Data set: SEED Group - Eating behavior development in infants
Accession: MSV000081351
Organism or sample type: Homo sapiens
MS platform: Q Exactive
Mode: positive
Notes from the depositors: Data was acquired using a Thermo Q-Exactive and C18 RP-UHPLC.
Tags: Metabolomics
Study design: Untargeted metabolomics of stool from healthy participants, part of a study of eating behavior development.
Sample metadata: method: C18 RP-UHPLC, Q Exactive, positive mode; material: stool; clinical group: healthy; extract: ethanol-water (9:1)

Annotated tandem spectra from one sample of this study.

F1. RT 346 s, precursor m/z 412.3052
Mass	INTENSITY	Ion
60.0812	15.6	C3H10N+
67.0545	6.1	C5H7+
69.0701	3.9
79.0542	2.9
81.0699	8.6	C6H9+
83.0855	1.7
85.0284	100.0	C4H5O2+
86.0316	1.6
93.0698	4.5	C7H9+
95.0854	8.5	C7H11+
103.0388	1.9
107.0854	4.1	C8H11+
109.1011	6.2	C8H13+
119.0854	1.7
121.1011	7.1	C9H13+
123.1167	1.8
133.1009	2.0
135.1166	4.8	C10H15+
144.1018	5.6	C7H14NO2+
145.0494	6.5	C6H9O4+
145.1009	1.5
149.1323	2.5
191.1792	4.7	C14H23+
215.1796	1.7
371.1625	20.2
372.1658	2.7
395.2942	1.8
412.3055	58.6	precursor
ID: Level 3: CAR 16:2;O | C23H41NO5 | [M+H]+. Only the carbons, unsaturation and extra oxygens of the chain are known.

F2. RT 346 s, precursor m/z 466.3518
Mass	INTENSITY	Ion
81.0698	6.7	C6H9+
93.0698	4.9	C7H9+
95.0853	8.4	C7H11+
105.0698	4.7	C8H9+
107.0854	6.4	C8H11+
109.1012	5.2	C8H13+
119.0853	4.9	C9H11+
121.1009	4.7	C9H13+
133.1011	7.1
135.1165	5.5	C10H15+
145.1010	8.9	C11H13+
147.1164	5.8	C11H15+
159.1167	8.8	C12H15+
161.1324	4.2	C12H17+
201.1631	4.4	C15H21+
213.1634	9.6	C16H21+
227.1796	6.6	C17H23+
241.1950	4.3	C18H25+
267.2107	6.0
395.2943	100.0	C27H39O2+
396.2978	12.5
401.1664	14.7
402.1698	16.0
403.1649	3.9
413.3047	43.0	C27H41O3+
414.3074	5.0
419.1758	5.1
420.1809	5.1
ID: Level 3: related to the [M+NH4]+ ion of trihydroxycholestanoic acid, CC(CCCC(C)C1CCC2C3C(O)CC4CC(O)CCC4(C)C3CC(O)C12C)C(=O)O, with -H2 (-2.0157 Da). Ion C27H48NO5+, neutral C27H44O5. Probably two fewer hydrogens (one more ring or double bond); the site is not known. The scaffold is a hypothesis.

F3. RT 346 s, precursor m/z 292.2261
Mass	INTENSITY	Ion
57.0703	2.3	C4H9+
67.0545	1.6	C5H7+
71.0493	1.1
71.0857	2.8	C5H11+
81.0700	3.7	C6H9+
85.1010	1.8	C6H13+
91.0541	1.1	C7H7+ benzyl/tropylium
93.0698	3.0	C7H9+
95.0854	3.9	C7H11+
98.9754	1.3
116.9858	1.2
121.0647	100.0	C8H9O+
122.0679	3.3
134.9961	1.5
138.0912	34.0	C8H12NO+
139.0945	1.1
155.1429	1.1	C10H19O+
172.1697	1.0	C10H22NO+
292.2265	12.7	precursor
ID: Putatively N-[2-(4-hydroxyphenyl)ethyl]decanamide (C18H29NO2, [M+H]+): C(CC)CCCCCCC(=O)NCCc1ccc(O)cc1
